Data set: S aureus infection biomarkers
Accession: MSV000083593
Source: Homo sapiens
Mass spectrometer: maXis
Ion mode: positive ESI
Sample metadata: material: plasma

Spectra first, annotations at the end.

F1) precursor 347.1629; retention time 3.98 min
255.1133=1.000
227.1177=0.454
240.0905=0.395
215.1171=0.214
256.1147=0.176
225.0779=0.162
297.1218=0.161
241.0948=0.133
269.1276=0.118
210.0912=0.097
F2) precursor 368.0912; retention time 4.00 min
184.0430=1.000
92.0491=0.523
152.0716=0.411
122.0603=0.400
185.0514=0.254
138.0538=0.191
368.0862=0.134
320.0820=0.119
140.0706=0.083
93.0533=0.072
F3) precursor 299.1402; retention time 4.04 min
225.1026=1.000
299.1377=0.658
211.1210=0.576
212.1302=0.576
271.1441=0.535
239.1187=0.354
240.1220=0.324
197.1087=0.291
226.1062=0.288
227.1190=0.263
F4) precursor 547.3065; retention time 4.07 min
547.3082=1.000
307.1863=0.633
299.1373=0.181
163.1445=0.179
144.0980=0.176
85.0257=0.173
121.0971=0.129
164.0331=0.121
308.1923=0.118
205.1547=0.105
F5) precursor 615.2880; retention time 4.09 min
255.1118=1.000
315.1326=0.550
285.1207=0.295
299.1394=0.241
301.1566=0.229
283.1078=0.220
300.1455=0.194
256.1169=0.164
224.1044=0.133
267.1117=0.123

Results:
F1 (347.1629): C18H23N2O5+; most likely C18H22N2O5 as [M+H]+. No structure assigned.
Peak formulas, by exact mass: 210.0912: C14H12NO+; 215.1171: C13H15N2O+; 227.1177: C14H15N2O+; 255.1133: C15H15N2O2+ loss of C3H8O3; 269.1276: C16H17N2O2+ loss of C2H6O3; 297.1218: C17H17N2O3+ loss of CH6O2
F2 (368.0912): Best structure, with high confidence: Pantoprazole sulfide, COc1ccnc(CSc2nc3ccc(OC(F)F)cc3[nH]2)c1OC (C16H15F2N3O3S, [M+H]+). Class: Benzimidazoles.
Possible structures for C16H15F2N3O3S [M+H]+ (probability): Pantoprazole sulfide, COc1ccnc(CSc2nc3ccc(OC(F)F)cc3[nH]2)c1OC: 92%; something else: 8%
Peak formulas, by exact mass: 138.0538: C7H8NO2+ (piece *c1nccc(OC)c1OC); 320.0820: C15H12F2N3O3+ loss of CH4S; 368.0862: C16H16F2N3O3S+ precursor
F3 (299.1402): Ion formula C17H19N2O3+; adduct and structure open.
Peak formulas, by exact mass: 197.1087: C13H13N2+; 211.1210: C14H15N2+ loss of C3H4O3; 225.1026: C14H13N2O+ loss of C3H6O2; 227.1190: C14H15N2O+ loss of C3H4O2; 239.1187: C15H15N2O+ loss of C2H4O2; 271.1441: C16H19N2O2+ loss of CO; 299.1377: C17H19N2O3+ precursor
F4 (547.3065): Unassigned.
F5 (615.2880): C34H39N4O7+; most likely C34H38N4O7 as [M+H]+. No structure assigned.
Peak formulas, by exact mass: 255.1118: C15H15N2O2+; 267.1117: C16H15N2O2+
